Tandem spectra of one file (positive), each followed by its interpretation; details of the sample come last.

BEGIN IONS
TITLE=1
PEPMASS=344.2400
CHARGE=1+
59.0496 54 C3H7O+
67.0546 34 C5H7+
81.0700 52 C6H9+
83.0856 33 C6H11+
93.0699 61 C7H9+
95.0855 79 C7H11+
97.1012 44 C7H13+
99.0804 44 C6H11O+
107.0855 69 C8H11+
109.1012 53 C8H13+
111.0804 33 C7H11O+
119.0855 42 C9H11+
121.1012 49
123.0804 49
125.0961 73
133.1012 41
147.1168 41 C11H15+
155.1066 37 C9H15O2+
163.1118 36 C11H15O+
273.1844 33 C18H25O2+ (loss of H9NO3)
291.1949 100 C18H27O3+ (loss of 2 H2O + NH3)
309.2048 49 C18H29O4+ (loss of H2O + NH3)
END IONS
Likely formula C18H30O5 ([M+NH4]+, ion C18H34NO5+). Estimated probability 0.96. Eluted at 190 s.

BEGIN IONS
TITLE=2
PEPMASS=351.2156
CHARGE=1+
71.0495 7 C4H7O+
81.0700 8 C6H9+
85.0649 6 C5H9O+
93.0699 9 C7H9+
95.0855 10 C7H11+
99.0441 19 C5H7O2+
107.0855 9 C8H11+
109.0648 7 C7H9O+
109.1013 6 C8H13+
119.0855 6 C9H11+
121.1012 6
123.0804 9
125.0961 6
133.1012 6
135.0804 6
147.1169 5 C11H15+
149.0962 6
163.1118 5 C11H15O+
165.0910 6 C10H13O2+
183.1019 7 C10H15O3+
333.2053 6 C20H29O4+ (loss of H2O)
351.2146 100 precursor
END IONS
The ion is C20H31O5+. Estimated probability 0.95. Eluted at 192 s.

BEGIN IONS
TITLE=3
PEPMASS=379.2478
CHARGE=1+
71.0494 23 C4H7O+
81.0700 31 C6H9+
85.0649 30 C5H9O+
93.0699 37 C7H9+
95.0855 45 C7H11+
99.0440 32 C5H7O2+
99.0804 28 C6H11O+
107.0855 41 C8H11+
109.0648 29 C7H9O+
109.1012 33 C8H13+
119.0856 26 C9H11+
121.1012 39
123.0804 30
125.0597 27 C7H9O2+
125.0961 58
127.1117 33 C8H15O+
133.1012 29
149.0962 28
155.1067 29 C9H15O2+
163.1117 23 C11H15O+
183.1380 31 C11H19O2+
209.1173 100 C12H17O3+
END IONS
Likely formula C22H34O5 ([M+H]+, ion C22H35O5+). Estimated probability 0.84. Eluted at 192 s.

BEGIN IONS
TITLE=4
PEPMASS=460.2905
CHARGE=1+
59.0496 30 C3H7O+
67.0545 27 C5H7+
71.0494 27 C4H7O+
81.0700 41 C6H9+
93.0699 43 C7H9+
95.0855 37 C7H11+
97.1012 48 C7H13+
99.0440 41 C5H7O2+
107.0855 64 C8H11+
109.1012 54 C8H13+
123.0804 30
125.0961 90
133.1012 87
151.1118 61 C10H15O+
163.1118 40 C11H15O+
189.1121 38 C9H17O4+
217.1431 34 C11H21O4+
227.1277 100 C12H19O4+
245.1375 30 C12H21O5+
253.1431 69 C14H21O4+
271.1533 34 C14H23O5+
425.2544 31 C23H37O7+ (loss of H2O + NH3)
END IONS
Likely formula C23H38O8 ([M+NH4]+, ion C23H42NO8+). Estimated probability 0.92. Eluted at 194 s.

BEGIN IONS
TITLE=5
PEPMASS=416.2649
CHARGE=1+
55.0547 18 C4H7+
81.0700 20 C6H9+
83.0493 15 C5H7O+
83.0856 18 C6H11+
85.0649 30 C5H9O+
93.0699 19 C7H9+
95.0856 22 C7H11+
97.1012 21 C7H13+
99.0441 100 C5H7O2+
101.0597 37 C5H9O2+
105.0699 15 C8H9+
107.0855 22 C8H11+
109.1012 19 C8H13+
113.0597 29 C6H9O2+
125.0961 35
133.1012 42
147.1169 19 C11H15+
151.1119 16 C10H15O+
175.1118 46 C12H15O+
189.1122 24 C9H17O4+
193.1224 67 C12H17O2+
211.1330 91 C12H19O3+
END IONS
Likely formula C21H34O7 ([M+NH4]+, ion C21H38NO7+). Estimated probability 0.97. Eluted at 194 s.

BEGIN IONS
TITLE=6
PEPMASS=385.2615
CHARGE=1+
67.0546 53 C5H7+
81.0700 77 C6H9+
83.0856 62 C6H11+
93.0699 68 C7H9+
95.0855 100 C7H11+
97.0648 38 C6H9O+
97.1012 42 C7H13+
99.0441 62 C5H7O2+
99.0804 43 C6H11O+
107.0855 69 C8H11+
109.0648 44 C7H9O+
109.1012 91 C8H13+
111.0804 59 C7H11O+
119.0855 40 C9H11+
123.0804 55
125.0961 90
133.1012 42
137.0961 41
141.0909 58 C8H13O2+
149.0962 36
155.1066 42 C9H15O2+
183.1016 43 C10H15O3+
END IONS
The ion is C21H37O6+. Another ion of the same compound would help confirm this. Estimated probability 0.97. Eluted at 194 s.

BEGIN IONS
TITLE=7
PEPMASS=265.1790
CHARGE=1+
81.0700 23 C6H9+
93.0699 24 C7H9+
95.0492 22 C6H7O+
95.0856 26 C7H11+
99.0441 28 C5H7O2+
101.0597 15 C5H9O2+
105.0699 16 C8H9+
107.0856 28 C8H11+
109.0648 24 C7H9O+
119.0856 19 C9H11+
121.1012 18
123.0804 19
135.0805 100
137.0961 17
145.1012 16 C11H13+
149.0962 19
165.0910 17 C10H13O2+
187.1118 23 C13H15O+ (loss of C3H10O2)
205.1226 20 C13H17O2+ (loss of C3H8O)
247.1331 34
247.1696 15 C16H23O2+ (loss of H2O)
265.1789 34 precursor
END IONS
The ion is C16H25O3+. Estimated probability 1.00. Eluted at 198 s.

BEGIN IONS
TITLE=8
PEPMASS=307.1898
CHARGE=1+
57.0703 11 C4H9+
67.0545 16 C5H7+
79.0544 9 C6H7+
81.0700 9 C6H9+
85.0649 14 C5H9O+
93.0699 13 C7H9+
95.0855 13 C7H11+
97.0648 11 C6H9O+
107.0855 20 C8H11+
109.1012 14 C8H13+
125.0961 17
135.0804 15
149.0962 9
163.0754 49 C10H11O2+
163.1117 9 C11H15O+
171.1017 13 C9H15O3+
191.1065 15 C12H15O2+
205.1224 100 C13H17O2+
206.1258 15
289.1793 63 C18H25O3+ (loss of H2O)
290.1826 13
307.1887 10 precursor
END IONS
The ion is C18H27O4+. Estimated probability 1.00. Eluted at 198 s.

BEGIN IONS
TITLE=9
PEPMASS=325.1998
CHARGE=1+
71.0494 26 C4H7O+
71.0858 81 C5H11+
81.0700 39 C6H9+
93.0699 41 C7H9+
95.0855 52 C7H11+
99.0441 33 C5H7O2+
99.0804 81 C6H11O+
107.0855 43 C8H11+
109.0648 32 C7H9O+
109.1012 35 C8H13+
121.1012 28
123.0804 46
125.0961 34
133.1011 27
137.0961 42
151.0755 26 C9H11O2+
163.1117 26 C11H15O+
165.0911 27 C10H13O2+
181.1223 30 C11H17O2+
209.1172 100 C12H17O3+
289.1793 52 C18H25O3+ (loss of 2 H2O)
307.1895 38 C18H27O4+ (loss of H2O)
END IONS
The ion is C18H29O5+. Estimated probability 0.96. Eluted at 200 s.

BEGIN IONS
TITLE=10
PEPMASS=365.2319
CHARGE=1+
71.0494 28 C4H7O+
81.0700 40 C6H9+
93.0699 40 C7H9+
95.0491 26 C6H7O+
95.0855 49 C7H11+
99.0440 40 C5H7O2+
99.0804 32 C6H11O+
107.0855 43 C8H11+
109.0648 34 C7H9O+
109.1012 34 C8H13+
111.0804 30 C7H11O+
119.0855 29 C9H11+
121.1011 33
123.0804 40
125.0961 32
127.1117 40 C8H15O+
133.1011 32
135.0804 35
137.0961 26
149.0961 28
347.2217 28 C21H31O4+ (loss of H2O)
365.2312 100 precursor
END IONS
Best ion formula, uncertain: C21H33O5+. Estimated probability 0.81. Eluted at 200 s.

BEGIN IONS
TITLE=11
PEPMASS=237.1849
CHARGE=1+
69.0338 15 C4H5O+
71.0494 46 C4H7O+
81.0700 31 C6H9+
93.0699 19 C7H9+
95.0855 15 C7H11+
99.0804 18 C6H11O+
105.0699 19 C8H9+
107.0855 26 C8H11+
109.0648 28 C7H9O+
109.1012 21 C8H13+
119.0855 12 C9H11+
121.1011 13
123.1168 14 C9H15+
125.0961 15
127.1117 77 C8H15O+
133.1011 45
143.1066 15 C8H15O2+ (loss of C7H10)
145.1012 27
151.1118 100 C10H15O+ (loss of C5H10O)
152.1152 12
155.1067 28 C9H15O2+ (loss of C6H10)
237.1852 16 precursor
END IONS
The ion is C15H25O2+. Estimated probability 1.00. Eluted at 202 s.

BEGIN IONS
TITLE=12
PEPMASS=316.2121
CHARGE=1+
69.0702 8 C5H9+
71.0858 14 C5H11+
81.0700 17 C6H9+
83.0856 9 C6H11+
93.0699 12 C7H9+
95.0855 22 C7H11+
99.0440 24 C5H7O2+
99.0804 13 C6H11O+
107.0855 8 C8H11+
109.1012 11 C8H13+
119.0855 27 C9H11+
123.0804 41
125.0597 8 C7H9O2+
125.0960 8
137.0961 12
141.0910 8 C8H13O2+
147.0804 14 C10H11O+
149.0598 28 C9H9O2+
155.1067 12 C9H15O2+
165.0911 42 C10H13O2+
183.1016 100 C10H15O3+
184.1050 11
END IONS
Likely formula C16H26O5 ([M+NH4]+, ion C16H30NO5+). Estimated probability 0.97. Eluted at 203 s.

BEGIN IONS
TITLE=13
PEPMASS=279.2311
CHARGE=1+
57.0703 100 C4H9+
67.0545 45 C5H7+
69.0702 38 C5H9+
79.0544 19 C6H7+
81.0700 71 C6H9+
83.0856 20 C6H11+
93.0699 47 C7H9+
95.0855 73 C7H11+
105.0698 19 C8H9+
107.0855 44 C8H11+
109.0648 48 C7H9O+
109.1011 53 C8H13+
119.0855 24 C9H11+
121.1011 54
125.0597 28 C7H9O2+
127.1117 70 C8H15O+
133.1011 19
135.1167 45 C10H15+
147.1168 19 C11H15+
149.1325 21 C11H17+
175.1481 26 C13H19+
279.2314 31 precursor
END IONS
The ion is C18H31O2+. Estimated probability 1.00. Eluted at 205 s.

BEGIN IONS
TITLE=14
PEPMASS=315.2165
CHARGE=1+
67.0546 40 C5H7+
69.0702 37 C5H9+
71.0858 27 C5H11+
81.0700 66 C6H9+
93.0699 38 C7H9+
95.0855 100 C7H11+
99.0805 29 C6H11O+
107.0855 34 C8H11+
109.1012 61 C8H13+
113.0961 38 C7H13O+
121.1012 52
123.0804 32
123.1168 28 C9H15+
125.0597 29 C7H9O2+
135.1168 33 C10H15+
139.1118 28 C9H15O+
149.0598 86 C9H9O2+
239.1642 33 C14H23O3+ (loss of C3H8O2)
251.2005 35 C16H27O2+ (loss of CH2O2 + H2O)
279.1951 35 C17H27O3+ (loss of 2 H2O)
279.2312 25
315.2167 33 precursor
END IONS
Likely formula C17H30O5 ([M+H]+, ion C17H31O5+). Estimated probability 0.82. Eluted at 207 s.

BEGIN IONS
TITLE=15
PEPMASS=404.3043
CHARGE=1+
67.0546 58 C5H7+
81.0700 69 C6H9+
83.0856 34 C6H11+
93.0699 59 C7H9+
95.0855 71 C7H11+
97.1012 34 C7H13+
99.0440 32 C5H7O2+
99.0804 38 C6H11O+
107.0855 61 C8H11+
109.0648 39 C7H9O+
109.1012 100 C8H13+
111.0804 34 C7H11O+
119.0855 36 C9H11+
121.1012 40
123.0804 35
125.0961 67
133.1011 41
151.1117 30 C10H15O+
155.1066 39 C9H15O2+
173.1171 40 C9H17O3+
229.1433 97 C12H21O4+
269.1744 33
END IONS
Likely formula C21H38O6 ([M+NH4]+, ion C21H42NO6+). Estimated probability 0.94. Eluted at 207 s.

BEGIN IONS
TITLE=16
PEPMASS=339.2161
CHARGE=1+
71.0494 30 C4H7O+
71.0858 43 C5H11+
81.0700 47 C6H9+
93.0699 43 C7H9+
95.0855 63 C7H11+
99.0440 50 C5H7O2+
99.0804 47 C6H11O+
105.0699 32 C8H9+
107.0855 46 C8H11+
109.0648 44 C7H9O+
109.1012 37 C8H13+
119.0856 33 C9H11+
121.1012 30
123.0804 49
125.0961 34
133.1012 32
135.0804 34
151.1118 37 C10H15O+
153.0912 32
183.1017 34 C10H15O3+
211.0941 48
339.2149 100 precursor
END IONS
Likely formula C19H30O5 ([M+H]+, ion C19H31O5+). Estimated probability 0.72. Eluted at 208 s.

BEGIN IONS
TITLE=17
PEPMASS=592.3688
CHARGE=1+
55.0547 15 C4H7+
67.0546 12 C5H7+
79.0544 9 C6H7+
81.0700 9 C6H9+
83.0856 19 C6H11+
97.1012 68 C7H13+
107.0855 19 C8H11+
125.0961 100
135.0804 8
143.1067 12 C8H15O2+
153.0910 16
171.1015 28 C9H15O3+
189.1121 78 C9H17O4+
227.1279 94 C12H19O4+
228.1311 13
245.1382 26 C12H21O5+
369.2272 34 C20H33O6+
387.2377 44 C20H35O7+
388.2410 9
397.2226 9
415.2327 21 C21H35O8+
539.3206 12 C29H47O9+ (loss of 2 H2O + NH3)
END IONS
Likely formula C29H50O11 ([M+NH4]+, ion C29H54NO11+). Estimated probability 1.00. Eluted at 213 s.

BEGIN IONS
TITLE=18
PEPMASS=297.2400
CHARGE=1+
67.0545 51 C5H7+
71.0494 30 C4H7O+
71.0857 51 C5H11+
81.0700 91 C6H9+
93.0698 46 C7H9+
95.0855 99 C7H11+
99.0804 70 C6H11O+
107.0855 55 C8H11+
109.0647 100 C7H9O+
109.1011 71 C8H13+
111.0804 65 C7H11O+
121.1011 47
127.1116 49 C8H15O+
133.0647 47 C9H9O+
135.1167 35 C10H15+
147.1167 36 C11H15+
155.1065 46 C9H15O2+
163.1117 43 C11H15O+
175.1117 33
261.1848 41
279.1953 55
279.2315 55 C18H31O2+ (loss of H2O)
END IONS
Best ion formula, uncertain: C18H33O3+. Estimated probability 0.87. Eluted at 214 s.

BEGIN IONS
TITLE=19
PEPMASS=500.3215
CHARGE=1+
93.0699 14 C7H9+
95.0855 18 C7H11+
99.0440 15 C5H7O2+
107.0855 18 C8H11+
109.1012 17 C8H13+
111.0804 16 C7H11O+
125.0961 34
133.1012 22
139.0754 16 C8H11O2+
145.1012 16 C11H13+
149.0962 26
151.1118 33 C10H15O+
153.0910 32
165.0910 22 C10H13O2+
167.1067 59 C10H15O2+
177.0911 15 C11H13O2+
183.1017 66 C10H15O3+
195.1016 100 C11H15O3+
213.1119 19 C11H17O4+
259.1689 20 C17H23O2+
277.1795 43 C17H25O3+
295.1897 60 C17H27O4+
END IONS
Likely formula C26H42O8 ([M+NH4]+, ion C26H46NO8+). Estimated probability 0.95. Eluted at 215 s.

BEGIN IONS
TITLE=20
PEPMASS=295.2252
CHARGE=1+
67.0546 70 C5H7+
69.0702 59 C5H9+
71.0858 75 C5H11+
79.0544 44 C6H7+
81.0700 91 C6H9+
83.0493 44 C5H7O+
93.0699 84 C7H9+
95.0855 95 C7H11+
99.0804 68 C6H11O+
105.0699 38 C8H9+
107.0855 68 C8H11+
109.1012 65 C8H13+
119.0855 50 C9H11+
121.1012 64
123.0804 48
125.0961 67
133.1011 57
135.1167 45 C10H15+
151.1118 62 C10H15O+
209.1173 63 C12H17O3+ (loss of C6H14)
277.2155 100 C18H29O2+ (loss of H2O)
295.2257 69 precursor
END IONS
The ion is C18H31O3+. Estimated probability 1.00. Eluted at 217 s.

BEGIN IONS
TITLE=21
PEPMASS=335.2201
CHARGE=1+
71.0858 4 C5H11+
81.0700 7 C6H9+
85.0649 6 C5H9O+
93.0699 7 C7H9+
95.0855 9 C7H11+
99.0441 5 C5H7O2+
99.0805 6 C6H11O+
105.0699 4 C8H9+
107.0854 7 C8H11+
109.0648 5 C7H9O+
109.1012 5 C8H13+
119.0855 5 C9H11+
121.1012 4
123.0804 6
125.0961 8
133.1011 5
149.0961 4
151.1117 5 C10H15O+
275.2001 19
294.2425 4
317.2106 8 C18H30NaO3+ (loss of H2O)
335.2189 100 precursor
END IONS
The ion is C18H32NaO4+. Another ion of the same compound would help confirm this. Estimated probability 0.98. Eluted at 219 s.

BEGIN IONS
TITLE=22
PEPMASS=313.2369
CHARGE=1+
55.0547 36 C4H7+
57.0703 43 C4H9+
67.0545 66 C5H7+
69.0702 55 C5H9+
71.0858 92 C5H11+
81.0700 95 C6H9+
83.0856 49 C6H11+
93.0699 51 C7H9+
95.0855 100 C7H11+
97.1012 65 C7H13+
99.0804 96 C6H11O+
107.0855 57 C8H11+
109.1012 63 C8H13+
119.0855 37 C9H11+
121.1012 50
123.1168 37 C9H15+
125.0961 82
133.1012 51
151.1118 47 C10H15O+
195.1016 49
277.2156 53 C18H29O2+ (loss of 2 H2O)
295.2259 38 C18H31O3+ (loss of H2O)
END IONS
The ion is C18H33O4+. Estimated probability 1.00. Eluted at 219 s.

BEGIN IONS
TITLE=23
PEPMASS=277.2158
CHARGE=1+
67.0546 31 C5H7+
69.0702 23 C5H9+
71.0858 25 C5H11+
79.0544 31 C6H7+
81.0700 47 C6H9+
91.0542 18 C7H7+
93.0699 64 C7H9+
95.0855 36 C7H11+
99.0805 21 C6H11O+
105.0699 25 C8H9+
107.0856 46 C8H11+
109.1012 24 C8H13+
119.0855 26 C9H11+
121.1012 38
133.1012 33
135.1168 37 C10H15+
147.1169 25 C11H15+
149.1325 27 C11H17+
151.1117 19 C10H15O+
161.1324 18 C12H17+
163.1118 18 C11H15O+
277.2162 100 precursor
END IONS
The ion is C18H29O2+. Estimated probability 1.00. Eluted at 220 s.

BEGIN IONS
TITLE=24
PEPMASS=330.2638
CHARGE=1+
55.0547 31 C4H7+
67.0546 74 C5H7+
69.0702 54 C5H9+
71.0858 43 C5H11+
79.0544 33 C6H7+
81.0700 100 C6H9+
83.0856 46 C6H11+
93.0699 65 C7H9+
95.0855 76 C7H11+
97.1012 41 C7H13+
99.0804 42 C6H11O+
107.0855 44 C8H11+
109.1012 70 C8H13+
119.0855 30 C9H11+
121.1011 42
123.1167 32 C9H15+
125.0961 34
133.1011 35
139.1117 38 C9H15O+
155.1067 32 C9H15O2+
173.1175 40 C9H17O3+
277.2157 43 C18H29O2+ (loss of 2 H2O + NH3)
END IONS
Likely formula C18H32O4 ([M+NH4]+, ion C18H36NO4+). Estimated probability 0.98. Eluted at 220 s.

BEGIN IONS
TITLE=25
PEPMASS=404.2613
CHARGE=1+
55.0547 20 C4H7+
59.0496 14 C3H7O+
67.0546 16 C5H7+
79.0544 12 C6H7+
81.0700 19 C6H9+
83.0856 18 C6H11+
93.0699 15 C7H9+
95.0855 15 C7H11+
97.1012 56 C7H13+
107.0855 28 C8H11+
109.1012 13 C8H13+
123.0804 16
125.0961 99
135.0804 13
143.1067 15 C8H15O2+
153.0910 21
171.1017 23 C9H15O3+
189.1122 100 C9H17O4+
227.1277 28 C12H19O4+
369.2271 95 C20H33O6+ (loss of H2O + NH3)
370.2306 22
387.2382 41 C20H35O7+ (loss of NH3)
END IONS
Likely formula C20H34O7 ([M+NH4]+, ion C20H38NO7+). Estimated probability 0.96. Eluted at 220 s.

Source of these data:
Organism: Homo sapiens
Mass spectrometer: Q Exactive
Extract: ethanol-water (9:1)
Material: oral cavity swab
Time: day 3
Method: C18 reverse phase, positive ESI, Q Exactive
Tags: SEED, untargeted metabolomics, fecal
